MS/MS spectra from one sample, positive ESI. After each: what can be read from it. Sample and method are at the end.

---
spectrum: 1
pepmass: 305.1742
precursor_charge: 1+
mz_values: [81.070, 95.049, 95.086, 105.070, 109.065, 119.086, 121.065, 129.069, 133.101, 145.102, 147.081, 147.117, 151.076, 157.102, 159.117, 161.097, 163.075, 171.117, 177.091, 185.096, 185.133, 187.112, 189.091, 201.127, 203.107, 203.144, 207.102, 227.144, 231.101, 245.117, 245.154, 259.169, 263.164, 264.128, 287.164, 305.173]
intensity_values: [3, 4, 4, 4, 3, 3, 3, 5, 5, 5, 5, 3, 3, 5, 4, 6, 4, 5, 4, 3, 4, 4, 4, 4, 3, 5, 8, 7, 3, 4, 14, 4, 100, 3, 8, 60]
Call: Ion formula C18H25O4+; adduct and structure open. Retention 7.3 min.
Annotated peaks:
305.173 C18H25O4+ (precursor)
287.164 C18H23O3+ loss of H2O
263.164 C16H23O3+ loss of C2H2O
259.169 C17H23O2+ loss of CH2O2
245.154 C16H21O2+ loss of C2H4O2
245.117 C15H17O3+ loss of C3H8O
227.144 C16H19O+ loss of C2H6O3
207.102 C12H15O3+ loss of C6H10O
203.144 C14H19O+ loss of C4H6O3
187.112 C13H15O+ loss of C5H10O3
171.117 C13H15+ loss of C5H10O4
161.097 C11H13O+ loss of C7H12O3
159.117 C12H15+ loss of C6H10O4
157.102 C12H13+ loss of C6H12O4
147.081 C10H11O+ loss of C8H14O3
145.102 C11H13+ loss of C7H12O4
133.101 C10H13+ loss of C8H12O4
129.069 C10H9+ loss of C8H16O4
95.086 C7H11+
95.049 C6H7O+

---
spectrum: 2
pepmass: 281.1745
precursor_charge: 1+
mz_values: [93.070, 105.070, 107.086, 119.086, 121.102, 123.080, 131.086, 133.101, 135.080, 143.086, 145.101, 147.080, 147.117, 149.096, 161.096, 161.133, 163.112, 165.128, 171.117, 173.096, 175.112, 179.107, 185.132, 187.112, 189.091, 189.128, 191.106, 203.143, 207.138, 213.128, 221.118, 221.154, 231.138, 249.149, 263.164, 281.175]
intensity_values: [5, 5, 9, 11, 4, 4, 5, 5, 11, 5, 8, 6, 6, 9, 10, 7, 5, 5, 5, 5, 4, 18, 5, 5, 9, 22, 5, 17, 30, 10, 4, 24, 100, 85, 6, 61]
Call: Ion formula C16H25O4+; adduct and structure open. Retention 7.6 min.
Annotated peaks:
281.175 C16H25O4+ (precursor)
263.164 C16H23O3+ loss of H2O
249.149 C15H21O3+ loss of CH4O
231.138 C15H19O2+ loss of CH6O2
221.154 C14H21O2+ loss of C2H4O2
213.128 C15H17O+ loss of CH8O3
207.138 C13H19O2+ loss of C3H6O2
203.143 C14H19O+ loss of C2H6O3
191.106 C12H15O2+ loss of C4H10O2
189.128 C13H17O+ loss of C3H8O3
187.112 C13H15O+ loss of C3H10O3
185.132 C14H17+ loss of C2H8O4
179.107 C11H15O2+ loss of C5H10O2
171.117 C13H15+ loss of C3H10O4
165.128 C11H17O+ loss of C5H8O3
163.112 C11H15O+ loss of C5H10O3
161.133 C12H17+ loss of C4H8O4
161.096 C11H13O+ loss of C5H12O3
149.096 C10H13O+ loss of C6H12O3
147.117 C11H15+ loss of C5H10O4
147.080 C10H11O+ loss of C6H14O3
145.101 C11H13+ loss of C5H12O4
143.086 C11H11+ loss of C5H14O4
135.080 C9H11O+ loss of C7H14O3
133.101 C10H13+ loss of C6H12O4
131.086 C10H11+ loss of C6H14O4
123.080 C8H11O+ loss of C8H14O3
121.102 C9H13+ loss of C7H12O4
119.086 C9H11+ loss of C7H14O4
107.086 C8H11+ loss of C8H14O4
105.070 C8H9+ loss of C8H16O4
93.070 C7H9+ loss of C9H16O4

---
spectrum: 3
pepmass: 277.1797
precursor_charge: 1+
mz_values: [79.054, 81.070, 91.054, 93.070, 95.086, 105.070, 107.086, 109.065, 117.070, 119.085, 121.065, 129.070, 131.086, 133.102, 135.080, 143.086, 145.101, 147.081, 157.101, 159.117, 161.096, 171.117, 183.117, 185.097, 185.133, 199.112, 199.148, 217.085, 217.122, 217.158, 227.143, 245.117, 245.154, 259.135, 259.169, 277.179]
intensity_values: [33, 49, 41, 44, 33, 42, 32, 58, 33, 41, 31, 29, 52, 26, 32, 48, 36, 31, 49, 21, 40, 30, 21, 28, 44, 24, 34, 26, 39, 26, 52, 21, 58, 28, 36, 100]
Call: Ion formula C17H25O3+; adduct and structure open. Retention 7.5 min.
Annotated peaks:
277.179 C17H25O3+ (precursor)
259.169 C17H23O2+ loss of H2O
245.154 C16H21O2+ loss of CH4O
227.143 C16H19O+ loss of CH6O2
217.158 C15H21O+ loss of C2H4O2
217.122 C14H17O2+ loss of C3H8O
199.148 C15H19+ loss of C2H6O3
199.112 C14H15O+ loss of C3H10O2
185.133 C14H17+ loss of C3H8O3
183.117 C14H15+ loss of C3H10O3
171.117 C13H15+ loss of C4H10O3
161.096 C11H13O+ loss of C6H12O2
159.117 C12H15+ loss of C5H10O3
157.101 C12H13+ loss of C5H12O3
147.081 C10H11O+ loss of C7H14O2
145.101 C11H13+ loss of C6H12O3
143.086 C11H11+ loss of C6H14O3
135.080 C9H11O+ loss of C8H14O2
133.102 C10H13+ loss of C7H12O3
131.086 C10H11+ loss of C7H14O3
129.070 C10H9+ loss of C7H16O3
121.065 C8H9O+ loss of C9H16O2
119.085 C9H11+ loss of C8H14O3
117.070 C9H9+ loss of C8H16O3
109.065 C7H9O+ loss of C10H16O2
107.086 C8H11+ loss of C9H14O3
105.070 C8H9+ loss of C9H16O3
95.086 C7H11+ loss of C10H14O3
93.070 C7H9+ loss of C10H16O3
91.054 C7H7+ loss of C10H18O3
81.070 C6H9+ loss of C11H16O3
79.054 C6H7+ loss of C11H18O3

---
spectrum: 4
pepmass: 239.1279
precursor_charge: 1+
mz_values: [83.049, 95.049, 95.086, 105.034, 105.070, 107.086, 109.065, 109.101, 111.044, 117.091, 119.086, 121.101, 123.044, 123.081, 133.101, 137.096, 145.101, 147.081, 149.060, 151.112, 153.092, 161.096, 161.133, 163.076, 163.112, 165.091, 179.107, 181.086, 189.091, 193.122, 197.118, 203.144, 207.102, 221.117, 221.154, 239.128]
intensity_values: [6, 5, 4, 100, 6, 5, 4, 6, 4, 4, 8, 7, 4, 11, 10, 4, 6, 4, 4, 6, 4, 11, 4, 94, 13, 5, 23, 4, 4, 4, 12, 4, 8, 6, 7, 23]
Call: C13H19O4+; most likely C13H18O4 as [M+H]+. No structure assigned. Retention 7.6 min.
Annotated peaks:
239.128 C13H19O4+ (precursor)
221.117 C13H17O3+ loss of H2O
207.102 C12H15O3+ loss of CH4O
197.118 C11H17O3+ loss of C2H2O
193.122 C12H17O2+ loss of CH2O2
189.091 C12H13O2+ loss of CH6O2
179.107 C11H15O2+ loss of C2H4O2
165.091 C10H13O2+ loss of C3H6O2
163.112 C11H15O+ loss of C2H4O3
163.076 C10H11O2+ loss of C3H8O2
161.133 C12H17+ loss of CH2O4
161.096 C11H13O+ loss of C2H6O3
151.112 C10H15O+ loss of C3H4O3
149.060 C9H9O2+ loss of C4H10O2
145.101 C11H13+ loss of C2H6O4
137.096 C9H13O+ loss of C4H6O3
133.101 C10H13+ loss of C3H6O4
123.081 C8H11O+ loss of C5H8O3
121.101 C9H13+ loss of C4H6O4
119.086 C9H11+ loss of C4H8O4
117.091 C6H13O2+ loss of C7H6O2
111.044 C6H7O2+ loss of C7H12O2
109.101 C8H13+ loss of C5H6O4
109.065 C7H9O+ loss of C6H10O3
107.086 C8H11+ loss of C5H8O4
105.070 C8H9+ loss of C5H10O4
105.034 C7H5O+ loss of C6H14O3
95.086 C7H11+ loss of C6H8O4
95.049 C6H7O+ loss of C7H12O3
83.049 C5H7O+ loss of C8H12O3

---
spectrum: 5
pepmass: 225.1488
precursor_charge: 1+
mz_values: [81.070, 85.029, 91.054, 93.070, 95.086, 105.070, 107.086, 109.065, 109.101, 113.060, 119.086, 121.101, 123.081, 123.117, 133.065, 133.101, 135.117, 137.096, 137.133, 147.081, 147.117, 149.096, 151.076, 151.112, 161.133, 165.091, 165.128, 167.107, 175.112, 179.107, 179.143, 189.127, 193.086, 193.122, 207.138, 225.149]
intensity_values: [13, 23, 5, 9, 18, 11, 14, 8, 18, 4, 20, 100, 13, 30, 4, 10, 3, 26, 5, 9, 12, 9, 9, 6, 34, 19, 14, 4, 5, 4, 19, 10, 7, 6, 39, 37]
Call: Level 3: related to the [M+H]+ ion of Walleminone, C=C1CC(O)C(O)C(C)C(=O)CC2C1CC2(C)C, with -C2H4 (-28.0313 Da). That gives C13H20O3 ([M+H]+). The link is tentative. Retention 7.6 min.
Annotated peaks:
225.149 C13H21O3+ (precursor)
207.138 C13H19O2+ loss of H2O
189.127 C13H17O+ loss of 2 H2O
179.143 C12H19O+ loss of CH2O2
179.107 C11H15O2+ loss of C2H6O
167.107 C10H15O2+ loss of C3H6O
165.091 C10H13O2+ loss of C3H8O
161.133 C12H17+ loss of CH2O2 + H2O
151.112 C10H15O+ loss of C3H6O2
151.076 C9H11O2+ loss of C4H10O
149.096 C10H13O+ loss of C3H8O2
147.117 C11H15+ loss of C2H6O3
137.096 C9H13O+ loss of C4H8O2
135.117 C10H15+ loss of C3H6O3
133.101 C10H13+ loss of C3H8O3
123.117 C9H15+ loss of C4H6O3
123.081 C8H11O+ loss of C5H10O2
121.101 C9H13+ loss of C4H8O3
119.086 C9H11+ loss of C4H10O3
109.101 C8H13+ loss of C5H8O3
109.065 C7H9O+ loss of C6H12O2
107.086 C8H11+ loss of C5H10O3
105.070 C8H9+ loss of C5H12O3
95.086 C7H11+ loss of C6H10O3
93.070 C7H9+ loss of C6H12O3
91.054 C7H7+ loss of C6H14O3
85.029 C4H5O2+ loss of C9H16O
81.070 C6H9+ loss of C7H12O3

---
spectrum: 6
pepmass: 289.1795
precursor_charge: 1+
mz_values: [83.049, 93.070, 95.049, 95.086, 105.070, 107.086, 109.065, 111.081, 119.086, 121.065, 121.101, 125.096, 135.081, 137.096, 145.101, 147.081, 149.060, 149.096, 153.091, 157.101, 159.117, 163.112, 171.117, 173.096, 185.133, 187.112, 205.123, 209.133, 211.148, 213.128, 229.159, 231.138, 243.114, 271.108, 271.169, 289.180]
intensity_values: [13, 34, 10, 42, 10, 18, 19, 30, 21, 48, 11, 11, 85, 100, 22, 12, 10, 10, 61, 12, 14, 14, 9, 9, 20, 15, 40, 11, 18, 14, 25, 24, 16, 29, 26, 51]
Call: Ion formula C18H25O3+; adduct and structure open. Retention 7.6 min.
Annotated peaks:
289.180 C18H25O3+ (precursor)
271.169 C18H23O2+ loss of H2O
231.138 C15H19O2+ loss of C3H6O
229.159 C16H21O+ loss of C2H4O2
213.128 C15H17O+ loss of C3H8O2
211.148 C16H19+ loss of C2H6O3
209.133 C16H17+ loss of C2H8O3
205.123 C13H17O2+ loss of C5H8O
187.112 C13H15O+ loss of C5H10O2
185.133 C14H17+ loss of C4H8O3
173.096 C12H13O+ loss of C6H12O2
171.117 C13H15+ loss of C5H10O3
163.112 C11H15O+ loss of C7H10O2
159.117 C12H15+ loss of C6H10O3
157.101 C12H13+ loss of C6H12O3
153.091 C9H13O2+ loss of C9H12O
149.096 C10H13O+ loss of C8H12O2
149.060 C9H9O2+ loss of C9H16O
147.081 C10H11O+ loss of C8H14O2
145.101 C11H13+ loss of C7H12O3
137.096 C9H13O+ loss of C9H12O2
135.081 C9H11O+ loss of C9H14O2
125.096 C8H13O+ loss of C10H12O2
121.101 C9H13+ loss of C9H12O3
121.065 C8H9O+ loss of C10H16O2
119.086 C9H11+ loss of C9H14O3
111.081 C7H11O+ loss of C11H14O2
109.065 C7H9O+ loss of C11H16O2
107.086 C8H11+ loss of C10H14O3
105.070 C8H9+ loss of C10H16O3
95.086 C7H11+ loss of C11H14O3
95.049 C6H7O+ loss of C12H18O2
93.070 C7H9+ loss of C11H16O3
83.049 C5H7O+

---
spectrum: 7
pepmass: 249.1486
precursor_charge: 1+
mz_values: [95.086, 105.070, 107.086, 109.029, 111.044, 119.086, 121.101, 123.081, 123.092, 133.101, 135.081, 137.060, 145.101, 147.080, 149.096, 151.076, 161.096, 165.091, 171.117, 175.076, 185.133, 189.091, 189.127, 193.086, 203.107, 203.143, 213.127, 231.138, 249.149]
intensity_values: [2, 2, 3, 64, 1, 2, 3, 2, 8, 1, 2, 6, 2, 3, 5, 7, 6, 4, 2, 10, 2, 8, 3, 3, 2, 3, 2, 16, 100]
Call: Ion formula C15H21O3+; adduct and structure open. Retention 7.2 min.
Annotated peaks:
249.149 C15H21O3+ (precursor)
231.138 C15H19O2+ loss of H2O
203.143 C14H19O+ loss of CH2O2
193.086 C11H13O3+ loss of C4H8
189.127 C13H17O+ loss of C2H4O2
189.091 C12H13O2+ loss of C3H8O
175.076 C11H11O2+ loss of C4H10O
165.091 C10H13O2+ loss of C5H8O
161.096 C11H13O+ loss of C4H8O2
151.076 C9H11O2+ loss of C6H10O
149.096 C10H13O+ loss of C5H8O2
147.080 C10H11O+ loss of C5H10O2
137.060 C8H9O2+ loss of C7H12O
121.101 C9H13+ loss of C6H8O3
109.029 C6H5O2+ loss of C9H16O
107.086 C8H11+ loss of C7H10O3

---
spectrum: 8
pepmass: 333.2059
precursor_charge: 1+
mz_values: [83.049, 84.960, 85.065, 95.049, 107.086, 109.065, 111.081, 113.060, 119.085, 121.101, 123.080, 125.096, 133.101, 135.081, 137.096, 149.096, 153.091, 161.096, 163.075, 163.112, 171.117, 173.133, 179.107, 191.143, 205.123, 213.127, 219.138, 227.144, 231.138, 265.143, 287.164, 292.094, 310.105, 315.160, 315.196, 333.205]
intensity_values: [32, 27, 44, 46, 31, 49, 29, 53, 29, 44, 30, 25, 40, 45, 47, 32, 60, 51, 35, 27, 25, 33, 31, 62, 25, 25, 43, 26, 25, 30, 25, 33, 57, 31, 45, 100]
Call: Ion formula C20H29O4+; adduct and structure open. Retention 7.3 min.
Annotated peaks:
333.205 C20H29O4+ (precursor)
315.196 C20H27O3+ loss of H2O
287.164 C18H23O3+ loss of C2H6O
265.143 C15H21O4+ loss of C5H8
231.138 C15H19O2+ loss of C5H10O2
227.144 C16H19O+ loss of C4H10O3
219.138 C14H19O2+ loss of C6H10O2
213.127 C15H17O+ loss of C5H12O3
205.123 C13H17O2+ loss of C7H12O2
191.143 C13H19O+ loss of C7H10O3
179.107 C11H15O2+ loss of C9H14O2
173.133 C13H17+ loss of C7H12O4
171.117 C13H15+ loss of C7H14O4
163.112 C11H15O+ loss of C9H14O3
163.075 C10H11O2+ loss of C10H18O2
161.096 C11H13O+ loss of C9H16O3
153.091 C9H13O2+ loss of C11H16O2
149.096 C10H13O+ loss of C10H16O3
137.096 C9H13O+ loss of C11H16O3
135.081 C9H11O+ loss of C11H18O3
133.101 C10H13+
125.096 C8H13O+
123.080 C8H11O+
121.101 C9H13+
119.085 C9H11+
113.060 C6H9O2+
111.081 C7H11O+
109.065 C7H9O+
107.086 C8H11+
95.049 C6H7O+
85.065 C5H9O+
83.049 C5H7O+

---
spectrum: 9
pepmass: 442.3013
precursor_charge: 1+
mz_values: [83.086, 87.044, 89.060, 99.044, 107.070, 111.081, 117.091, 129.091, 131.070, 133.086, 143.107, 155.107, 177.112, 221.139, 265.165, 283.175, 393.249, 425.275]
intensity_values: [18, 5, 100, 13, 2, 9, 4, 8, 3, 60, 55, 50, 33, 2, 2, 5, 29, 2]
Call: C20H44NO9+; most likely C20H40O9 as [M+NH4]+. No structure assigned. Retention 7.3 min.
Annotated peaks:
393.249 C19H37O8+ loss of CH7NO
283.175 C12H27O7+ loss of C8H17NO2
177.112 C8H17O4+
155.107 C9H15O2+
143.107 C8H15O2+
133.086 C6H13O3+
129.091 C7H13O2+
111.081 C7H11O+
99.044 C5H7O2+
89.060 C4H9O2+
87.044 C4H7O2+
83.086 C6H11+

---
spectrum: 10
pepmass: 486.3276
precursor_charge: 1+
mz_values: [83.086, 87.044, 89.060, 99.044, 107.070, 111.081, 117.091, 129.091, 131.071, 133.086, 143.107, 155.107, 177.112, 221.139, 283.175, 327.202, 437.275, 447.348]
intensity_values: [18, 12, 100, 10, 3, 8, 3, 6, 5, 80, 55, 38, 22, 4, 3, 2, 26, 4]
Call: C22H48NO10+; most likely C22H44O10 as [M+NH4]+. No structure assigned. Retention 7.4 min.
Annotated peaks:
437.275 C21H41O9+ loss of CH7NO
177.112 C8H17O4+
155.107 C9H15O2+
143.107 C8H15O2+
133.086 C6H13O3+
131.071 C6H11O3+
129.091 C7H13O2+
111.081 C7H11O+
99.044 C5H7O2+
89.060 C4H9O2+
87.044 C4H7O2+
83.086 C6H11+

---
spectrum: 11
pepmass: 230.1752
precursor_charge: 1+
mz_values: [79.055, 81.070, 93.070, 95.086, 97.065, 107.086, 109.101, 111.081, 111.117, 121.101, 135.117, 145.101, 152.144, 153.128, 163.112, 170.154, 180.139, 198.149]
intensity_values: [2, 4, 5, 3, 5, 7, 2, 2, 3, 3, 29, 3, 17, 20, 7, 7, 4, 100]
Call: C12H24NO3+; most likely C12H23NO3 as [M+H]+. No structure assigned. Likely class: Fatty Acyls. Retention 7.4 min.
Annotated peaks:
198.149 C11H20NO2+ loss of CH4O
180.139 C11H18NO+ loss of CH6O2
170.154 C10H20NO+ loss of C2H4O2
163.112 C11H15O+ loss of CH9NO2
153.128 C10H17O+ loss of C2H7NO2
152.144 C10H18N+ loss of C2H6O3
135.117 C10H15+ loss of C2H9NO3
107.086 C8H11+ loss of C4H13NO3
97.065 C6H9O+ loss of C6H15NO2
93.070 C7H9+ loss of C5H15NO3

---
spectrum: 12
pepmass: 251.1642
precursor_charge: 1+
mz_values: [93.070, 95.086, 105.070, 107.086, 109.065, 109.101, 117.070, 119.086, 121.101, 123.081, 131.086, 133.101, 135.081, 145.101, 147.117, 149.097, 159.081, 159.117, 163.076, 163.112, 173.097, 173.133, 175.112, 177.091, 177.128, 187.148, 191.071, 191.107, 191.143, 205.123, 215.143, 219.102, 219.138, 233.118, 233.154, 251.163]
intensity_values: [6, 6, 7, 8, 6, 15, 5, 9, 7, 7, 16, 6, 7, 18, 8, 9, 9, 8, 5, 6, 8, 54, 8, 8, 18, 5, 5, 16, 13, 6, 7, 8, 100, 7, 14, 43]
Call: C15H23O3+; most likely C15H22O3 as [M+H]+. No structure assigned. Retention 7.4 min.
Annotated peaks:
251.163 C15H23O3+ (precursor)
233.154 C15H21O2+ loss of H2O
219.138 C14H19O2+ loss of CH4O
215.143 C15H19O+ loss of 2 H2O
205.123 C13H17O2+ loss of C2H6O
191.143 C13H19O+ loss of C2H4O2
191.107 C12H15O2+ loss of C3H8O
187.148 C14H19+ loss of CH2O2 + H2O
177.128 C12H17O+ loss of C3H6O2
177.091 C11H13O2+ loss of C4H10O
175.112 C12H15O+ loss of C3H8O2
173.133 C13H17+ loss of C2H6O3
173.097 C12H13O+ loss of C3H10O2
163.112 C11H15O+ loss of C4H8O2
163.076 C10H11O2+ loss of C5H12O
159.117 C12H15+ loss of C3H8O3
149.097 C10H13O+ loss of C5H10O2
147.117 C11H15+ loss of C4H8O3
145.101 C11H13+ loss of C4H10O3
135.081 C9H11O+ loss of C6H12O2
133.101 C10H13+ loss of C5H10O3
131.086 C10H11+ loss of C5H12O3
123.081 C8H11O+ loss of C7H12O2
121.101 C9H13+ loss of C6H10O3
119.086 C9H11+ loss of C6H12O3
117.070 C9H9+ loss of C6H14O3
109.101 C8H13+ loss of C7H10O3
109.065 C7H9O+ loss of C8H14O2
107.086 C8H11+ loss of C7H12O3
105.070 C8H9+ loss of C7H14O3
95.086 C7H11+ loss of C8H12O3
93.070 C7H9+ loss of C8H14O3

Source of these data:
Organism or sample type: Pseudo-nitzschia delicatissima
MS platform: Q-Exactive
Study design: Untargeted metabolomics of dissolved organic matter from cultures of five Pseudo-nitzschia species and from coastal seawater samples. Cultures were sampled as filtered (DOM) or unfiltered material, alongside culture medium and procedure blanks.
Material: culture dissolved organic matter
Extract: filtered (DOM)
Data set: Pseudonitzschia Metabolomes
Tags: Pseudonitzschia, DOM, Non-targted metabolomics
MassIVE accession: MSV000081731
